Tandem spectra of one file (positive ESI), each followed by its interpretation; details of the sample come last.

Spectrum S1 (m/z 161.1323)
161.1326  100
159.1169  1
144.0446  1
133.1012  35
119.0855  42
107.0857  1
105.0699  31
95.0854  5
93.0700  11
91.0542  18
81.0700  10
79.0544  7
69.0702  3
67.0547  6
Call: Ion formula C12H17+; adduct and structure open. Estimated probability 0.99. Elutes at 319 s.
Fragment ions: 67.0547 = C5H7+ (C7H10 lost); 69.0702 = C5H9+ (C7H8 lost); 79.0544 = C6H7+ (C6H10 lost); 81.0700 = C6H9+ (C6H8 lost); 91.0542 = C7H7+ (C5H10 lost); 93.0700 = C7H9+ (C5H8 lost); 95.0854 = C7H11+ (C5H6 lost); 105.0699 = C8H9+ (C4H8 lost); 119.0855 = C9H11+ (C3H6 lost); 133.1012 = C10H13+ (C2H4 lost); 161.1326 = C12H17+ precursor

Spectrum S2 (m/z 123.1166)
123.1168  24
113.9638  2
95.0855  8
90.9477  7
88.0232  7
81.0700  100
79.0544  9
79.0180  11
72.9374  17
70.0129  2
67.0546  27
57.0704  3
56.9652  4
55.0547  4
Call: Ion formula C9H15+; adduct and structure open. Estimated probability 1.00. Elutes at 319 s.
Fragment ions: 67.0546 = C5H7+ (C4H8 lost); 79.0544 = C6H7+ (C3H8 lost); 81.0700 = C6H9+ (C3H6 lost); 95.0855 = C7H11+ (C2H4 lost); 123.1168 = C9H15+ precursor

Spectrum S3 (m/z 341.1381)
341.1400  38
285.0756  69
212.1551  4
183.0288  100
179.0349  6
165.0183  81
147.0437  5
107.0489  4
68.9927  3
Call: Tentative: 8-Prenylnaringenin (C20H20O5, [M+H]+), CC(C)=CCc1c(O)cc(O)c2c1OC(c1ccc(O)cc1)CC2=O, or a close isomer. Class: Flavonoids. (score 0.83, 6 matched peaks). Elutes at 319 s.
Fragment ions: 107.0489 = C7H7O+; 147.0437 = C9H7O2+; 165.0183 = C8H5O4+; 179.0349 = C9H7O4+; 183.0288 = C8H7O5+; 285.0756 = C16H13O5+ (C4H8 lost); 341.1400 = C20H21O5+ precursor

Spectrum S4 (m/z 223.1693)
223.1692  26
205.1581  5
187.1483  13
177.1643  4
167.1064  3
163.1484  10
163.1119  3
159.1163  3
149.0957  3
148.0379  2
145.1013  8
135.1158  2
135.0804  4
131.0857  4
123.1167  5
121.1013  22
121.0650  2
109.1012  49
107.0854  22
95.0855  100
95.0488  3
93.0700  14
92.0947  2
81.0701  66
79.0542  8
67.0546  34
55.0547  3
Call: Ion formula C14H23O2+; adduct and structure open. Estimated probability 1.00. Elutes at 319 s.
Fragment ions: 67.0546 = C5H7+; 79.0542 = C6H7+; 81.0701 = C6H9+; 93.0700 = C7H9+; 95.0855 = C7H11+; 107.0854 = C8H11+; 109.1012 = C8H13+; 121.1013 = C9H13+; 123.1167 = C9H15+; 135.0804 = C9H11O+ (C5H12O lost); 145.1013 = C11H13+ (C3H10O2 lost); 163.1484 = C12H19+ (C2H4O2 lost); 187.1483 = C14H19+ (2 H2O lost); 205.1581 = C14H21O+ (H2O lost); 223.1692 = C14H23O2+ precursor

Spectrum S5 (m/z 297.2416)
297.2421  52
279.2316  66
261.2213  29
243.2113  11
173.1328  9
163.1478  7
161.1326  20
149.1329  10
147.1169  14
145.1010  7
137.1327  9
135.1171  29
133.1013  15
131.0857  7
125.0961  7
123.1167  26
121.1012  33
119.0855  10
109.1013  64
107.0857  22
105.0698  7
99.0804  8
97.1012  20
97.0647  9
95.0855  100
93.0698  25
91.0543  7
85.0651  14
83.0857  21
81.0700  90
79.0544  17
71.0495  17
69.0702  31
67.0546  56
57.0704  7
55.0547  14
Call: Ion formula C18H33O3+; adduct and structure open. Estimated probability 1.00. Elutes at 320 s.
Fragment ions: 55.0547 = C4H7+; 57.0704 = C4H9+; 67.0546 = C5H7+; 69.0702 = C5H9+; 71.0495 = C4H7O+; 79.0544 = C6H7+; 81.0700 = C6H9+; 83.0857 = C6H11+; 85.0651 = C5H9O+; 91.0543 = C7H7+; 93.0698 = C7H9+; 95.0855 = C7H11+; 97.0647 = C6H9O+; 97.1012 = C7H13+; 99.0804 = C6H11O+; 105.0698 = C8H9+; 107.0857 = C8H11+; 109.1013 = C8H13+; 119.0855 = C9H11+; 121.1012 = C9H13+; 123.1167 = C9H15+; 125.0961 = C8H13O+; 131.0857 = C10H11+; 133.1013 = C10H13+; 135.1171 = C10H15+; 137.1327 = C10H17+; 145.1010 = C11H13+; 147.1169 = C11H15+; 149.1329 = C11H17+; 161.1326 = C12H17+; 163.1478 = C12H19+; 243.2113 = C18H27+ (3 H2O lost); 261.2213 = C18H29O+ (2 H2O lost); 279.2316 = C18H31O2+ (H2O lost); 297.2421 = C18H33O3+ precursor

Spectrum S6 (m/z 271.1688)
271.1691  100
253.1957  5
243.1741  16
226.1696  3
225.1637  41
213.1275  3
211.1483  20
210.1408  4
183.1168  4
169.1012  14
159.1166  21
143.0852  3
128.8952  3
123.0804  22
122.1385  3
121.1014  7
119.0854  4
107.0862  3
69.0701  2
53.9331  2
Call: Ion formula C18H23O2+; adduct and structure open. Estimated probability 0.98. Elutes at 321 s.
Fragment ions: 69.0701 = C5H9+; 107.0862 = C8H11+; 119.0854 = C9H11+; 121.1014 = C9H13+; 123.0804 = C8H11O+; 143.0852 = C11H11+; 159.1166 = C12H15+; 169.1012 = C13H13+; 183.1168 = C14H15+ (C4H8O2 lost); 210.1408 = C16H18+•; 211.1483 = C16H19+ (C2H4O2 lost); 213.1275 = C15H17O+ (C3H6O lost); 225.1637 = C17H21+ (CH2O2 lost); 243.1741 = C17H23O+ (CO lost); 271.1691 = C18H23O2+ precursor

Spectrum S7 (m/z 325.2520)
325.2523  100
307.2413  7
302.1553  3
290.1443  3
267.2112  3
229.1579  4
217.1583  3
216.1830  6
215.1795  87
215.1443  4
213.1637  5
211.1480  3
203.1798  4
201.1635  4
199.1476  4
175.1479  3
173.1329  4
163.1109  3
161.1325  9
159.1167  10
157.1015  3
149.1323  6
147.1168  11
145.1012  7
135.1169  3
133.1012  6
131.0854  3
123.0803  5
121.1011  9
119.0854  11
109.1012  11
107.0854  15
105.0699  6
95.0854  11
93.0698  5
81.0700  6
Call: Ion formula C23H33O+; adduct and structure open. Estimated probability 0.99. Elutes at 322 s.
Fragment ions: 81.0700 = C6H9+; 93.0698 = C7H9+; 95.0854 = C7H11+; 105.0699 = C8H9+; 107.0854 = C8H11+; 109.1012 = C8H13+; 119.0854 = C9H11+; 121.1011 = C9H13+; 123.0803 = C8H11O+; 133.1012 = C10H13+; 145.1012 = C11H13+; 147.1168 = C11H15+; 149.1323 = C11H17+; 159.1167 = C12H15+; 161.1325 = C12H17+; 173.1329 = C13H17+; 199.1476 = C15H19+; 201.1635 = C15H21+; 203.1798 = C15H23+; 213.1637 = C16H21+; 215.1795 = C16H23+; 229.1579 = C16H21O+ (C7H12 lost); 307.2413 = C23H31+ (H2O lost); 325.2523 = C23H33O+ precursor

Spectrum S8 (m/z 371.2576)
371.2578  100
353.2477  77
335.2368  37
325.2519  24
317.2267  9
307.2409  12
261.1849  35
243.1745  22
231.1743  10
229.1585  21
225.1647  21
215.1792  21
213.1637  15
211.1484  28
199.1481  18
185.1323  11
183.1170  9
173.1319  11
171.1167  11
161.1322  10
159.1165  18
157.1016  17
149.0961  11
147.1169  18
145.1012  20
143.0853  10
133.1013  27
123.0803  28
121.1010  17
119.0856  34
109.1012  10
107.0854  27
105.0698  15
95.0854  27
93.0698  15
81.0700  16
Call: Ion formula C24H35O3+; adduct and structure open. Likely class: Steroids and steroid derivatives. Estimated probability 1.00. Elutes at 322 s.
Fragment ions: 81.0700 = C6H9+; 93.0698 = C7H9+; 95.0854 = C7H11+; 105.0698 = C8H9+; 107.0854 = C8H11+; 109.1012 = C8H13+; 119.0856 = C9H11+; 121.1010 = C9H13+; 123.0803 = C8H11O+; 133.1013 = C10H13+; 143.0853 = C11H11+; 145.1012 = C11H13+; 147.1169 = C11H15+; 149.0961 = C10H13O+; 157.1016 = C12H13+; 159.1165 = C12H15+; 161.1322 = C12H17+; 171.1167 = C13H15+; 173.1319 = C13H17+; 183.1170 = C14H15+; 185.1323 = C14H17+; 199.1481 = C15H19+; 211.1484 = C16H19+; 213.1637 = C16H21+; 215.1792 = C16H23+; 225.1647 = C17H21+; 229.1585 = C16H21O+; 231.1743 = C16H23O+; 243.1745 = C17H23O+; 261.1849 = C17H25O2+; 307.2409 = C23H31+ (CH2O2 + H2O lost); 317.2267 = C24H29+ (3 H2O lost); 325.2519 = C23H33O+ (CH2O2 lost); 335.2368 = C24H31O+ (2 H2O lost); 353.2477 = C24H33O2+ (H2O lost); 371.2578 = C24H35O3+ precursor

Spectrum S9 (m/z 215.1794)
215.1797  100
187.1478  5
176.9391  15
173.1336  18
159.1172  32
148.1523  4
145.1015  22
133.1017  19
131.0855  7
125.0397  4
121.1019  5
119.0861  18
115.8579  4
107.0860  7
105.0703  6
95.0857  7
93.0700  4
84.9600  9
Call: Ion formula C16H23+; adduct and structure open. Estimated probability 1.00. Elutes at 327 s.
Fragment ions: 93.0700 = C7H9+; 95.0857 = C7H11+; 105.0703 = C8H9+; 107.0860 = C8H11+; 119.0861 = C9H11+ (C7H12 lost); 121.1019 = C9H13+ (C7H10 lost); 131.0855 = C10H11+ (C6H12 lost); 133.1017 = C10H13+ (C6H10 lost); 145.1015 = C11H13+ (C5H10 lost); 159.1172 = C12H15+ (C4H8 lost); 187.1478 = C14H19+ (C2H4 lost); 215.1797 = C16H23+ precursor

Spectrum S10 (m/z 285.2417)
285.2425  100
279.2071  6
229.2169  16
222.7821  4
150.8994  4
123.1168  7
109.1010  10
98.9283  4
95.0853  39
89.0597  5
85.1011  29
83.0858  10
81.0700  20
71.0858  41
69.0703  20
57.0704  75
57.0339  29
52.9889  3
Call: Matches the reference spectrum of MG 14:0: C17H34O4, ion [M+H-H2O]+. Compound class: monoacylglycerol. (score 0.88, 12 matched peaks). Elutes at 327 s.
Fragment ions: 57.0339 = C3H5O+; 57.0704 = C4H9+; 69.0703 = C5H9+; 71.0858 = C5H11+; 81.0700 = C6H9+; 83.0858 = C6H11+; 85.1011 = C6H13+; 95.0853 = C7H11+; 109.1010 = C8H13+; 123.1168 = C9H15+; 229.2169 = C14H29O2+ (C3H4O lost); 285.2425 = C17H33O3+ precursor

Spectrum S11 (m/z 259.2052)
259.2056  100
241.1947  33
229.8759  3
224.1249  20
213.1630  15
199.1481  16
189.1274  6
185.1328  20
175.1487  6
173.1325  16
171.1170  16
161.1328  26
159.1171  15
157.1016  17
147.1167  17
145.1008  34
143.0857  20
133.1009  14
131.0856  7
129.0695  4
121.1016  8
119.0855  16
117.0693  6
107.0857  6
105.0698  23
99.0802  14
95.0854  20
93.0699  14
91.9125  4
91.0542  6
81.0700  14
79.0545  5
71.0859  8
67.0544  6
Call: Ion formula C18H27O+; adduct and structure open. Likely class: Fatty Acyls. Estimated probability 1.00. Elutes at 328 s.
Fragment ions: 67.0544 = C5H7+; 71.0859 = C5H11+; 79.0545 = C6H7+; 81.0700 = C6H9+; 91.0542 = C7H7+; 93.0699 = C7H9+; 95.0854 = C7H11+; 99.0802 = C6H11O+; 105.0698 = C8H9+; 107.0857 = C8H11+; 117.0693 = C9H9+; 119.0855 = C9H11+; 121.1016 = C9H13+; 129.0695 = C10H9+; 131.0856 = C10H11+; 133.1009 = C10H13+; 143.0857 = C11H11+; 145.1008 = C11H13+; 147.1167 = C11H15+; 157.1016 = C12H13+; 159.1171 = C12H15+; 161.1328 = C12H17+ (C6H10O lost); 171.1170 = C13H15+ (C5H12O lost); 173.1325 = C13H17+ (C5H10O lost); 175.1487 = C13H19+ (C5H8O lost); 185.1328 = C14H17+ (C4H10O lost); 189.1274 = C13H17O+ (C5H10 lost); 199.1481 = C15H19+ (C3H8O lost); 213.1630 = C16H21+ (C2H6O lost); 241.1947 = C18H25+ (H2O lost); 259.2056 = C18H27O+ precursor

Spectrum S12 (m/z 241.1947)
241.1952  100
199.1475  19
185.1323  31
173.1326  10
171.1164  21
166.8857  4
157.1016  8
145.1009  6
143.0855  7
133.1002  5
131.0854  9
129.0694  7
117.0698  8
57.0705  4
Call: Ion formula C18H25+; adduct and structure open. Estimated probability 0.99. Elutes at 329 s.
Fragment ions: 57.0705 = C4H9+; 117.0698 = C9H9+; 129.0694 = C10H9+; 131.0854 = C10H11+; 133.1002 = C10H13+; 143.0855 = C11H11+ (C7H14 lost); 145.1009 = C11H13+ (C7H12 lost); 157.1016 = C12H13+ (C6H12 lost); 171.1164 = C13H15+ (C5H10 lost); 173.1326 = C13H17+ (C5H8 lost); 185.1323 = C14H17+ (C4H8 lost); 199.1475 = C15H19+ (C3H6 lost); 241.1952 = C18H25+ precursor

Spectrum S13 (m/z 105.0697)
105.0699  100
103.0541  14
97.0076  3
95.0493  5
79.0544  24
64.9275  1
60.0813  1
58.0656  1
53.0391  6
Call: Ion formula C8H9+; adduct and structure open. Estimated probability 1.00. Elutes at 329 s.
Fragment ions: 53.0391 = C4H5+ (C4H4 lost); 79.0544 = C6H7+ (C2H2 lost); 105.0699 = C8H9+ precursor

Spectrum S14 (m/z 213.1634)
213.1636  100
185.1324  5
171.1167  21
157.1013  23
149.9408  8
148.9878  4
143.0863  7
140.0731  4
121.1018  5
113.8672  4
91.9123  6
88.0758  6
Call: Ion formula C16H21+; adduct and structure open. Estimated probability 0.97. Elutes at 330 s.
Fragment ions: 121.1018 = C9H13+ (C7H8 lost); 143.0863 = C11H11+ (C5H10 lost); 157.1013 = C12H13+ (C4H8 lost); 171.1167 = C13H15+ (C3H6 lost); 185.1324 = C14H17+ (C2H4 lost); 213.1636 = C16H21+ precursor

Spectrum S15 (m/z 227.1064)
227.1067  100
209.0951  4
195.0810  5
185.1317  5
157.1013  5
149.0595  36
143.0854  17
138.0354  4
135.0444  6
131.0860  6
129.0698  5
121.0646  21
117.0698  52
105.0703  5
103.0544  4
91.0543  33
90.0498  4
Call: Ion formula C15H15O2+; adduct and structure open. Estimated probability 1.00. Elutes at 331 s.
Fragment ions: 91.0543 = C7H7+; 103.0544 = C8H7+; 105.0703 = C8H9+; 117.0698 = C9H9+; 121.0646 = C8H9O+; 129.0698 = C10H9+ (C5H6O2 lost); 131.0860 = C10H11+ (C5H4O2 lost); 135.0444 = C8H7O2+ (C7H8 lost); 143.0854 = C11H11+ (C4H4O2 lost); 149.0595 = C9H9O2+ (C6H6 lost); 157.1013 = C12H13+ (C3H2O2 lost); 195.0810 = C14H11O+ (CH4O lost); 227.1067 = C15H15O2+ precursor

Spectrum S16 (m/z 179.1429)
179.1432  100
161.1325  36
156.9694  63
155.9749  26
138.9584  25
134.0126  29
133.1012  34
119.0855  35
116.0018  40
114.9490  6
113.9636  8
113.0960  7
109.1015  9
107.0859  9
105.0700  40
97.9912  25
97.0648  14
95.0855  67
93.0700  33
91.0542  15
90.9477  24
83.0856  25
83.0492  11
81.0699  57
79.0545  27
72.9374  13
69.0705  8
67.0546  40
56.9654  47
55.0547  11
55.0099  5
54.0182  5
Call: Ion formula C12H19O+; adduct and structure open. Estimated probability 1.00. Elutes at 335 s.
Fragment ions: 55.0547 = C4H7+; 67.0546 = C5H7+; 69.0705 = C5H9+; 79.0545 = C6H7+; 81.0699 = C6H9+ (C6H10O lost); 83.0492 = C5H7O+ (C7H12 lost); 83.0856 = C6H11+ (C6H8O lost); 91.0542 = C7H7+ (C5H12O lost); 93.0700 = C7H9+ (C5H10O lost); 95.0855 = C7H11+ (C5H8O lost); 97.0648 = C6H9O+ (C6H10 lost); 105.0700 = C8H9+ (C4H10O lost); 107.0859 = C8H11+ (C4H8O lost); 109.1015 = C8H13+ (C4H6O lost); 113.0960 = C7H13O+ (C5H6 lost); 119.0855 = C9H11+ (C3H8O lost); 133.1012 = C10H13+ (C2H6O lost); 161.1325 = C12H17+ (H2O lost); 179.1432 = C12H19O+ precursor

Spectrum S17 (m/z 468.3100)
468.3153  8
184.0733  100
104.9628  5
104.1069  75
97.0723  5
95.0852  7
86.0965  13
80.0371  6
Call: lysophosphatidylcholine; LPC 14:0; C22H46NO7P; [M+H]+. Branching and the place of the chain on the backbone are not determined. Elutes at 337 s.
Fragment ions: 86.0965 = C5H12N+; 95.0852 = C7H11+; 104.1069 = C5H14NO+; 184.0733 = C5H15NO4P+

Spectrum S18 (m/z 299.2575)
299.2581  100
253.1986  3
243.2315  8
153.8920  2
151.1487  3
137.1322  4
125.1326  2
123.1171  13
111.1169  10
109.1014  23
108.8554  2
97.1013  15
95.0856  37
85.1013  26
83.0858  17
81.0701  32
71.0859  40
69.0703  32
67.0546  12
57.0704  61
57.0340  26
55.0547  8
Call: Ion formula C18H35O3+; adduct and structure open. Likely class: Glycerolipids. Estimated probability 1.00. Elutes at 340 s.
Fragment ions: 55.0547 = C4H7+; 57.0340 = C3H5O+; 57.0704 = C4H9+; 67.0546 = C5H7+; 69.0703 = C5H9+; 71.0859 = C5H11+; 81.0701 = C6H9+; 83.0858 = C6H11+; 85.1013 = C6H13+; 95.0856 = C7H11+; 97.1013 = C7H13+; 109.1014 = C8H13+; 111.1169 = C8H15+; 123.1171 = C9H15+; 137.1322 = C10H17+; 151.1487 = C11H19+; 243.2315 = C15H31O2+ (C3H4O lost); 299.2581 = C18H35O3+ precursor

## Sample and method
Species: Mus musculus
Acquired on: Q Exactive
Sample metadata: material: feces; setting: chronic disruption of rhythms; method: C18 reverse phase, positive mode, Q Exactive; treatment: heat-killed Mycobacterium vaccae immunization (vs vehicle); time: day -1; social defeat: SHC; latitude and longitude as deposited: 40.10 N, 107.25 W; strain: C57BL/6N
Project: ONR Primary - Stool
